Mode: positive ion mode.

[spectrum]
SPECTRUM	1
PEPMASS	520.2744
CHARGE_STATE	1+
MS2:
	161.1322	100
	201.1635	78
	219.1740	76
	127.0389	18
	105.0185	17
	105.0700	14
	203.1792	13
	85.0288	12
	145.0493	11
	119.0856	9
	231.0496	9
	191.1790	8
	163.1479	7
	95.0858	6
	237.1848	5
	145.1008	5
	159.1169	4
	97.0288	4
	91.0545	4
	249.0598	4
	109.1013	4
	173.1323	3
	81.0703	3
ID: Composition C24H42NO11+; not identified further. Retention 4.7 min.
Peak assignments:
- 85.0288: C4H5O2+
- 95.0858: C7H11+
- 97.0288: C5H5O2+
- 105.0185: C3H5O4+
- 105.0700: C8H9+
- 119.0856: C9H11+
- 127.0389: C6H7O3+
- 145.0493: C6H9O4+
- 145.1008: C11H13+
- 159.1169: C12H15+
- 161.1322: C12H17+
- 163.1479: C12H19+
- 191.1790: C14H23+
- 201.1635: C15H21+
- 203.1792: C15H23+
- 219.1740: C15H23O+
- 231.0496: C9H11O7+
- 237.1848: C15H25O2+

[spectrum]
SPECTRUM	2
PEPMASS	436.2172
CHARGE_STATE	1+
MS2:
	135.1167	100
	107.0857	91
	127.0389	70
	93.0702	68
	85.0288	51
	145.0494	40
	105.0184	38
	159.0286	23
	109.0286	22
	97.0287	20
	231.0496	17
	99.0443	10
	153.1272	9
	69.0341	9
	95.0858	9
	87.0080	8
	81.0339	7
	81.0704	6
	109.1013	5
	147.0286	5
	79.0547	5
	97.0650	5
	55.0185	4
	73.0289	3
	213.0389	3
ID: C19H34NO10+; most likely C19H30O10 as [M+NH4]+. No structure assigned. Retention 4.7 min.
Structure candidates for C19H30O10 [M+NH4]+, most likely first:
- 0.10 CC(C)C1=CC(OC2OC(COC(=O)CC(=O)O)C(O)C(O)C2O)C(C)(O)CC1
- 0.04 CC(C)C1=C(OC2OC(COC(=O)CC(=O)O)C(O)C(O)C2O)CC(C)(O)CC1
- 0.86 something else
Peak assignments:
- 69.0341: C4H5O+
- 79.0547: C6H7+
- 81.0339: C5H5O+
- 81.0704: C6H9+
- 85.0288: C4H5O2+
- 87.0080: C3H3O3+
- 93.0702: C7H9+
- 95.0858: C7H11+
- 97.0287: C5H5O2+
- 97.0650: C6H9O+
- 99.0443: C5H7O2+
- 105.0184: C3H5O4+
- 107.0857: C8H11+
- 109.0286: C6H5O2+
- 109.1013: C8H13+
- 127.0389: C6H7O3+
- 135.1167: C10H15+
- 145.0494: C6H9O4+
- 147.0286: C5H7O5+
- 153.1272: C10H17O+
- 159.0286: C6H7O5+
- 231.0496: C9H11O7+

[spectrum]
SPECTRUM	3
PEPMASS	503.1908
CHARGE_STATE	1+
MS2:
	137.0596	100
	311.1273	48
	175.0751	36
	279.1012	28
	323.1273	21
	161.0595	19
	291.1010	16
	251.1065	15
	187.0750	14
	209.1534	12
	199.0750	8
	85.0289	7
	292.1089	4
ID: Composition C26H31O10+; not identified further. Retention 4.4 min.
Peak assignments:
- 85.0289: C4H5O2+
- 137.0596: C8H9O2+
- 161.0595: C10H9O2+
- 175.0751: C11H11O2+
- 187.0750: C12H11O2+
- 199.0750: C13H11O2+
- 209.1534: C13H21O2+
- 251.1065: C17H15O2+
- 279.1012: C18H15O3+
- 291.1010: C19H15O3+
- 311.1273: C19H19O4+
- 323.1273: C20H19O4+

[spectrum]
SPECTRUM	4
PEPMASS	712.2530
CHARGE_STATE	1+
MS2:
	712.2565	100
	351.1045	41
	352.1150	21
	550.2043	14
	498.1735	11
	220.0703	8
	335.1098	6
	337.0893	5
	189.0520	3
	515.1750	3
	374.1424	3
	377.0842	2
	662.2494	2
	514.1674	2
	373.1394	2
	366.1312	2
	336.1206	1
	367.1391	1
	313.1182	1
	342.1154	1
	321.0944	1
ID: Unassigned. Retention 4.7 min.

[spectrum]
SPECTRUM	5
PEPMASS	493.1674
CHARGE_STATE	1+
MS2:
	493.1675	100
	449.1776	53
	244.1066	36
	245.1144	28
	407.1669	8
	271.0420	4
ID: C22H30NaO11+; most likely C22H30O11 as [M+Na]+. No structure assigned. Retention 4.6 min.
Peak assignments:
- 244.1066: C13H17NaO3+•
- 245.1144: C13H18NaO3+
- 271.0420: C9H12NaO8+
- 407.1669: C19H28NaO8+ (loss of C3H2O3)
- 449.1776: C21H30NaO9+ (loss of CO2)
- 493.1675: C22H30NaO11+ (precursor)

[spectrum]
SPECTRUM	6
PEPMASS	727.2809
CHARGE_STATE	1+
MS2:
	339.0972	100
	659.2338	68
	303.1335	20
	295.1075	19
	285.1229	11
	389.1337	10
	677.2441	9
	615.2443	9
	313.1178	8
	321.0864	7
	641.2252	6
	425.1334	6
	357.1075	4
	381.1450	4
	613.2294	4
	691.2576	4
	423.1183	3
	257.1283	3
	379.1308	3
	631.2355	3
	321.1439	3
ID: Not annotated. Retention 4.5 min.

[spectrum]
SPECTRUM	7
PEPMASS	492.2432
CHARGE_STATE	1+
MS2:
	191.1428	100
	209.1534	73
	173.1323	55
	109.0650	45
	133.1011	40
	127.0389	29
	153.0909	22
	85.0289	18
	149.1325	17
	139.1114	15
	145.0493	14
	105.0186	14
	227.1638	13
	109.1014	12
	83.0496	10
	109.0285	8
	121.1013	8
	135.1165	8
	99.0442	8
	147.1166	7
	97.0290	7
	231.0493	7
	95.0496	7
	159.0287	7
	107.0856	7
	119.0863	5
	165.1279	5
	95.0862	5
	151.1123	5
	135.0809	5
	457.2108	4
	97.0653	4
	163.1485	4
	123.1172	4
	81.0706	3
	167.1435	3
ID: C22H38NO11+; most likely C22H34O11 as [M+NH4]+. No structure assigned. Retention 4.4 min.
Peak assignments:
- 83.0496: C5H7O+
- 85.0289: C4H5O2+
- 95.0496: C6H7O+
- 95.0862: C7H11+
- 97.0290: C5H5O2+
- 97.0653: C6H9O+
- 99.0442: C5H7O2+
- 105.0186: C3H5O4+
- 107.0856: C8H11+
- 109.0285: C6H5O2+
- 109.0650: C7H9O+
- 109.1014: C8H13+
- 119.0863: C9H11+
- 121.1013: C9H13+
- 127.0389: C6H7O3+
- 133.1011: C10H13+
- 135.0809: C9H11O+
- 135.1165: C10H15+
- 139.1114: C9H15O+
- 145.0493: C6H9O4+
- 147.1166: C11H15+
- 149.1325: C11H17+
- 151.1123: C10H15O+
- 153.0909: C9H13O2+
- 159.0287: C6H7O5+
- 165.1279: C11H17O+
- 173.1323: C13H17+
- 191.1428: C13H19O+
- 209.1534: C13H21O2+
- 227.1638: C13H23O3+
- 231.0493: C9H11O7+

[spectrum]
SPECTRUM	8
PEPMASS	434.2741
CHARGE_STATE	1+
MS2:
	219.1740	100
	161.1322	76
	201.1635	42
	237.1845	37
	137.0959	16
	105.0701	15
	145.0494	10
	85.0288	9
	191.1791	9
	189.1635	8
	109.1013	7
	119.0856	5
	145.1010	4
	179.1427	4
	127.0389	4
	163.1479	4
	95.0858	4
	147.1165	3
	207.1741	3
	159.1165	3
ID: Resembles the [M+NH4]+ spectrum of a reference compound (CC(=O)CCC1=C(C)C(OC2OC(CO)C(O)C(O)C2O)C(O)CC1(C)C, m/z 406.2435); the precursor differs by +C2H4. Formula C21H36O8, [M+NH4]+. The link is tentative. Retention 4.6 min.
Peak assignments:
- 85.0288: C4H5O2+
- 95.0858: C7H11+
- 105.0701: C8H9+
- 109.1013: C8H13+
- 119.0856: C9H11+
- 137.0959: C9H13O+
- 145.0494: C6H9O4+
- 145.1010: C11H13+
- 147.1165: C11H15+
- 159.1165: C12H15+
- 161.1322: C12H17+
- 163.1479: C12H19+
- 179.1427: C12H19O+
- 191.1791: C14H23+
- 201.1635: C15H21+
- 219.1740: C15H23O+
- 237.1845: C15H25O2+

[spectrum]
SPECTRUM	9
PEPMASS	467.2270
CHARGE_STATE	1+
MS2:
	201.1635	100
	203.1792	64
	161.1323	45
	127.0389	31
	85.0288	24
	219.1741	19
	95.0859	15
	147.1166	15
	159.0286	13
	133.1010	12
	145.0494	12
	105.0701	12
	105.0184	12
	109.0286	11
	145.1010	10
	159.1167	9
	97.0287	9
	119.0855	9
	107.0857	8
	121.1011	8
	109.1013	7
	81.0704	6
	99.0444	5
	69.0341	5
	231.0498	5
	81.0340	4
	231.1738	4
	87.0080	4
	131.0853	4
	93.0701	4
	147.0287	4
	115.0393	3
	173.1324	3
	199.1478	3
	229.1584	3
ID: Composition C24H35O9+; not identified further. Retention 4.7 min.
Peak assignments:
- 69.0341: C4H5O+
- 81.0340: C5H5O+
- 81.0704: C6H9+
- 85.0288: C4H5O2+
- 95.0859: C7H11+
- 97.0287: C5H5O2+
- 99.0444: C5H7O2+
- 105.0184: C3H5O4+
- 105.0701: C8H9+
- 107.0857: C8H11+
- 109.0286: C6H5O2+
- 109.1013: C8H13+
- 119.0855: C9H11+
- 121.1011: C9H13+
- 127.0389: C6H7O3+
- 133.1010: C10H13+
- 145.0494: C6H9O4+
- 145.1010: C11H13+
- 147.1166: C11H15+
- 159.0286: C6H7O5+
- 159.1167: C12H15+
- 161.1323: C12H17+
- 201.1635: C15H21+
- 203.1792: C15H23+
- 219.1741: C15H23O+
- 231.0498: C9H11O7+
- 231.1738: C16H23O+

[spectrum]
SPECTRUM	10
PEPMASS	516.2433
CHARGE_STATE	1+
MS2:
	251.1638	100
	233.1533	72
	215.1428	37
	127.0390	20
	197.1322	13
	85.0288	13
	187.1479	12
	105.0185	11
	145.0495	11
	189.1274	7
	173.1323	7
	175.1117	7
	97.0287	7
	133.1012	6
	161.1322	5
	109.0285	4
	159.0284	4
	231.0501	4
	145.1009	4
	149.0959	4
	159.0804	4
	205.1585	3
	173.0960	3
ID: C24H38NO11+; most likely C24H34O11 as [M+NH4]+. No structure assigned. Retention 4.6 min.
Peak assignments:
- 85.0288: C4H5O2+
- 97.0287: C5H5O2+
- 105.0185: C3H5O4+
- 109.0285: C6H5O2+
- 127.0390: C6H7O3+
- 133.1012: C10H13+
- 145.0495: C6H9O4+
- 159.0284: C6H7O5+
- 161.1322: C12H17+
- 173.1323: C13H17+
- 175.1117: C12H15O+
- 187.1479: C14H19+
- 189.1274: C13H17O+
- 197.1322: C15H17+
- 215.1428: C15H19O+
- 231.0501: C9H11O7+
- 233.1533: C15H21O2+
- 251.1638: C15H23O3+

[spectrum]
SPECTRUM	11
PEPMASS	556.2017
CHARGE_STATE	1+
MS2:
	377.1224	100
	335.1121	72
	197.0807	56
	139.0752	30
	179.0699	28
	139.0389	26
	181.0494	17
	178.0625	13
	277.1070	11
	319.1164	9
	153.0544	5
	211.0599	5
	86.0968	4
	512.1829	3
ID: C25H34NO13+; most likely C25H30O13 as [M+NH4]+. No structure assigned. Retention 4.5 min.
Peak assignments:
- 139.0389: C7H7O3+
- 139.0752: C8H11O2+
- 153.0544: C8H9O3+
- 178.0625: C10H10O3+•
- 179.0699: C10H11O3+
- 181.0494: C9H9O4+
- 197.0807: C10H13O4+
- 211.0599: C10H11O5+
- 277.1070: C15H17O5+
- 335.1121: C17H19O7+
- 377.1224: C19H21O8+

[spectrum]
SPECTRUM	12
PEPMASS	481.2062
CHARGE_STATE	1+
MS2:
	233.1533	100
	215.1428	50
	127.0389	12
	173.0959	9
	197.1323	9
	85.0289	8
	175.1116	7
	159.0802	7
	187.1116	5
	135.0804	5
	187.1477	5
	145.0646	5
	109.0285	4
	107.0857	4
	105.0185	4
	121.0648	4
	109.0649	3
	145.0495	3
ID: Composition C24H33O10+; not identified further. Likely class: Prenol lipids. Retention 4.6 min.
Peak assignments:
- 85.0289: C4H5O2+
- 127.0389: C6H7O3+
- 135.0804: C9H11O+
- 145.0646: C10H9O+
- 159.0802: C11H11O+
- 173.0959: C12H13O+
- 175.1116: C12H15O+
- 187.1116: C13H15O+
- 187.1477: C14H19+
- 197.1323: C15H17+
- 215.1428: C15H19O+
- 233.1533: C15H21O2+

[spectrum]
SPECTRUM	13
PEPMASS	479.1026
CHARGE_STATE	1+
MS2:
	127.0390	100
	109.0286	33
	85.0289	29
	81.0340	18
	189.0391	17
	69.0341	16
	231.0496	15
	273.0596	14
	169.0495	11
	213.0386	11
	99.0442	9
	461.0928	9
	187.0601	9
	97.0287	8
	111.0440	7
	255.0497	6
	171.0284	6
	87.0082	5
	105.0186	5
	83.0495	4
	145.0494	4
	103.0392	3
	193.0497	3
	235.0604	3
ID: Best ion formula, uncertain: C18H23O15+. Retention 4.5 min.
Peak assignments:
- 69.0341: C4H5O+
- 81.0340: C5H5O+
- 83.0495: C5H7O+
- 85.0289: C4H5O2+
- 87.0082: C3H3O3+
- 97.0287: C5H5O2+
- 99.0442: C5H7O2+
- 105.0186: C3H5O4+
- 109.0286: C6H5O2+
- 111.0440: C6H7O2+
- 127.0390: C6H7O3+
- 145.0494: C6H9O4+
- 169.0495: C8H9O4+
- 171.0284: C7H7O5+
- 187.0601: C8H11O5+
- 189.0391: C7H9O6+
- 213.0386: C9H9O6+
- 231.0496: C9H11O7+
- 255.0497: C11H11O7+
- 273.0596: C11H13O8+
- 461.0928: C18H21O14+ (loss of H2O)

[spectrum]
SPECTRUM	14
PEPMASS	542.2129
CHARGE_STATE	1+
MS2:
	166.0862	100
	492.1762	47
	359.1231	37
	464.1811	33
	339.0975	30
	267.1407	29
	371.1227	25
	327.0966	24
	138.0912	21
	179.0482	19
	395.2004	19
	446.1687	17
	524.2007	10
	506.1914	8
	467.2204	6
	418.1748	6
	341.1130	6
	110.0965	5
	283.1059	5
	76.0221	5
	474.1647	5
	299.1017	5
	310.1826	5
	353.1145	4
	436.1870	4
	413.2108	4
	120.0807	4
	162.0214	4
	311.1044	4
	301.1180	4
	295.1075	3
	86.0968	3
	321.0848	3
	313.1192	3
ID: C27H32N3O9+; most likely C27H31N3O9 as [M+H]+. No structure assigned. Retention 4.9 min.
Peak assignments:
- 110.0965: C7H12N+
- 120.0807: C8H10N+
- 138.0912: C8H12NO+
- 166.0862: C9H12NO2+
- 179.0482: C13H7O+
- 299.1017: C16H15N2O4+
- 327.0966: C17H15N2O5+
- 339.0975: C18H15N2O5+
- 341.1130: C18H17N2O5+
- 359.1231: C18H19N2O6+
- 371.1227: C19H19N2O6+
- 395.2004: C26H25N3O+•
- 418.1748: C24H24N3O4+
- 436.1870: C24H26N3O5+
- 446.1687: C22H26N2O8+•
- 464.1811: C25H26N3O6+ (loss of C2H6O3)
- 474.1647: C26H24N3O6+ (loss of CH8O3)
- 492.1762: C26H26N3O7+ (loss of CH6O2)
- 506.1914: C27H28N3O7+ (loss of 2 H2O)

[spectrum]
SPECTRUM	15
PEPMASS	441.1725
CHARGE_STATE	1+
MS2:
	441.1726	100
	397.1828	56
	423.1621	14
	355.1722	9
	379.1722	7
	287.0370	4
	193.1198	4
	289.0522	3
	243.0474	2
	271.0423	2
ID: C19H30NaO10+; most likely C19H30O10 as [M+Na]+. No structure assigned. Retention 4.7 min.
Structure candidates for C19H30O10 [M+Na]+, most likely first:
- 0.12 CC(C)C1=CC(OC2OC(COC(=O)CC(=O)O)C(O)C(O)C2O)C(C)(O)CC1
- 0.08 C=CC(C)(O)CCC=C(C)COC1OC(COC(=O)CC(=O)O)C(O)C(O)C1O (in silico)
- 0.80 something else
Peak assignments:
- 193.1198: C10H18NaO2+
- 287.0370: C9H12NaO9+
- 289.0522: C9H14NaO9+
- 355.1722: C16H28NaO7+ (loss of C3H2O3)
- 379.1722: C18H28NaO7+ (loss of CH2O3)
- 397.1828: C18H30NaO8+ (loss of CO2)
- 423.1621: C19H28NaO9+ (loss of H2O)
- 441.1726: C19H30NaO10+ (precursor)

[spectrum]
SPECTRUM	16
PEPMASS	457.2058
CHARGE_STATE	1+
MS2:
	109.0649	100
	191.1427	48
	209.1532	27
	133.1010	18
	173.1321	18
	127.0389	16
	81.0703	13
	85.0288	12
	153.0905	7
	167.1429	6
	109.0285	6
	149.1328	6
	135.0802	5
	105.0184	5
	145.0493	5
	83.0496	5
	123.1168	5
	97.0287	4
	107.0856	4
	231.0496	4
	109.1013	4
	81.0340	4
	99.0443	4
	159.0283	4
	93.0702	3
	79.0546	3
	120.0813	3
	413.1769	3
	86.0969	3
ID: C22H33O10+; most likely C22H32O10 as [M+H]+. No structure assigned. Retention 4.4 min.
Structure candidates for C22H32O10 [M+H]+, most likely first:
- 0.08 CC1=CC(=O)CC(C)(C)C1C=CC(C)OC1OC(COC(=O)CC(=O)O)C(O)C(O)C1O (in silico)
- 0.04 CC(=O)C=CC1=C(C)CC(OC2OC(COC(=O)CC(=O)O)C(O)C(O)C2O)CC1(C)C (in silico)
- 0.88 something else
Peak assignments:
- 81.0340: C5H5O+
- 81.0703: C6H9+
- 83.0496: C5H7O+
- 85.0288: C4H5O2+
- 97.0287: C5H5O2+
- 105.0184: C3H5O4+
- 107.0856: C8H11+
- 109.0285: C6H5O2+
- 109.0649: C7H9O+
- 109.1013: C8H13+
- 123.1168: C9H15+
- 127.0389: C6H7O3+
- 133.1010: C10H13+
- 135.0802: C9H11O+
- 145.0493: C6H9O4+
- 149.1328: C11H17+
- 153.0905: C9H13O2+
- 167.1429: C11H19O+
- 173.1321: C13H17+
- 191.1427: C13H19O+
- 209.1532: C13H21O2+
- 231.0496: C9H11O7+

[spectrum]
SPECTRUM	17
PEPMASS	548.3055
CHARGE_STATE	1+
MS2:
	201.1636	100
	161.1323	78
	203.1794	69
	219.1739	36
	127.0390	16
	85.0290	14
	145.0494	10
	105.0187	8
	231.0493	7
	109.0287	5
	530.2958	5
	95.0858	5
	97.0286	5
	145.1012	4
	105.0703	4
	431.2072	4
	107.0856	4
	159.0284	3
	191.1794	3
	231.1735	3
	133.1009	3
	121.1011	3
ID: C26H46NO11+; most likely C26H42O11 as [M+NH4]+. No structure assigned. Retention 4.7 min.
Peak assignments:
- 85.0290: C4H5O2+
- 95.0858: C7H11+
- 97.0286: C5H5O2+
- 105.0187: C3H5O4+
- 109.0287: C6H5O2+
- 127.0390: C6H7O3+
- 145.0494: C6H9O4+
- 145.1012: C11H13+
- 161.1323: C12H17+
- 201.1636: C15H21+
- 203.1794: C15H23+
- 219.1739: C15H23O+
- 231.0493: C9H11O7+
- 530.2958: C26H44NO10+ (loss of H2O)

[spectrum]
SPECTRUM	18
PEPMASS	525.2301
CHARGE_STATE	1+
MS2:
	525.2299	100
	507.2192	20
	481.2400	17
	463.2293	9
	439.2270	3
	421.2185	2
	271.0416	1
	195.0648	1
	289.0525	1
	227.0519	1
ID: C24H38NaO11+; most likely C24H38O11 as [M+Na]+. No structure assigned. Retention 4.7 min.
Peak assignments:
- 271.0416: C9H12NaO8+
- 421.2185: C21H34NaO7+
- 463.2293: C23H36NaO8+ (loss of CH2O3)
- 481.2400: C23H38NaO9+ (loss of CO2)
- 507.2192: C24H36NaO10+ (loss of H2O)
- 525.2299: C24H38NaO11+ (precursor)

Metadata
Study organism: Viridiplantae
Instrument: Orbitrap Fusion
Setting: botanical garden, adult live plants
Data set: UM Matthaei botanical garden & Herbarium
